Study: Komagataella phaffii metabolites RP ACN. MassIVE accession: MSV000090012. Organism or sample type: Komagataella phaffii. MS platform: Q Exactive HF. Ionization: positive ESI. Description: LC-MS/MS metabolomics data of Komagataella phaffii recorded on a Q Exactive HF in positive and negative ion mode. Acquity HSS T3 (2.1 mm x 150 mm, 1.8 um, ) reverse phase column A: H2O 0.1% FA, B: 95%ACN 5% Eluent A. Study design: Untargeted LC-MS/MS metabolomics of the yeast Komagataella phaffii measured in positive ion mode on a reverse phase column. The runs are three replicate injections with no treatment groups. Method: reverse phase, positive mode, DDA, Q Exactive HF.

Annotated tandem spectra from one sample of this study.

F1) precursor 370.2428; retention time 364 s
370.243,100(C16H36NO8+ (precursor))  220.154,22(C10H22NO4+)  70.065,18(C4H8N+)  114.091,13(C6H12NO+)  176.128,8(C8H18NO3+)  132.102,6(C6H14NO2+)  264.180,3(C12H26NO5+)  89.060,3(C4H9O2+)  88.076,1(C4H10NO+)  72.081,1(C4H10N+)  84.081,1(C5H10N+)  254.882,1  220.872,1  227.026,1  113.090,1
Call: Likely formula C16H35NO8 ([M+H]+, ion C16H36NO8+).
Possible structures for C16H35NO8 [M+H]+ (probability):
- OCCOCCNCCOCCOCCOCCOCCOCCO, p=0.19
- OCCOCCOCCOCCNCCOCCOCCOCCO, p=0.14
- OCCOCCOCCN(CCOCCO)CCOCCOCCO, p=0.12
- OCCOCCOCCOCCN(CCOCCO)CCOCCO (in silico), p=0.03
- something else, p=0.52

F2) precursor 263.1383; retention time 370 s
263.139,100(C14H19N2O3+ (precursor))  185.107,20(C12H13N2+)  245.128,13(C14H17N2O2+)  171.091,13(C11H11N2+)  227.117,9(C14H15N2O+)  215.117,6(C13H15N2O+)  199.123,5(C13H15N2+)  217.064,3  91.054,3(C7H7+)  201.102,2(C12H13N2O+)  107.060,1(C6H7N2+)  114.037,1  173.107,1(C11H13N2+)  172.099,1  214.930,1  116.016,1  178.056,1  121.076,1
Call: The ion is C14H19N2O3+.

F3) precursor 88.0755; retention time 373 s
88.076,100(C4H10NO+ (precursor))  70.065,19(C4H8N+)  60.081,16(C3H10N+)  58.065,13(C3H8N+)  59.060,8  71.049,3(C4H7O+)  59.912,3  60.044,3(C2H6NO+)
Call: Likely formula C4H9NO ([M+H]+, ion C4H10NO+).
Possible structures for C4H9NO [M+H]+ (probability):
- Butyramide, CCCC(N)=O, p=0.14
- Isobutyramide, CC(C)C(N)=O, p=0.06
- Morpholine, C1COCCN1, p=0.05
- 3-ethylaziridin-2-ol, CCC1NC1O, p=0.04
- something else, p=0.71

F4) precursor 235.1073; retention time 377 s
235.107,100(C12H15N2O3+ (precursor))  217.097,88(C12H13N2O2+)  175.086,25(C10H11N2O+)  189.102,13(C11H13N2O+)  103.039,4(C4H7O3+)  87.044,3
Call: Likely formula C12H14N2O3 ([M+H]+, ion C12H15N2O3+).
Possible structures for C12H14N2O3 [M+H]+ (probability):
- Cc1cc2c(cc1C)NC(CC(=O)O)C(=O)N2, p=0.30
- 4-(6-methoxy-1H-benzimidazol-2-yl)butanoic acid, COc1ccc2nc(CCCC(=O)O)[nH]c2c1, p=0.04
- CC(C)(CC(=O)O)c1cccc2[nH]c(=O)[nH]c12, p=0.04
- something else, p=0.62

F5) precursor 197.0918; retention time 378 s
179.081,100(C9H11N2O2+)  197.092,58(C9H13N2O3+ (precursor))  161.071,22(C9H9N2O+)  149.071,18(C8H9N2O+)  133.076,12(C8H9N2+)  167.081,11(C8H11N2O2+)  137.071,8(C7H9N2O+)  121.076,7(C7H9N2+)  151.086,7(C8H11N2O+)  90.977,3  109.076,3
Call: The ion is C9H13N2O3+.
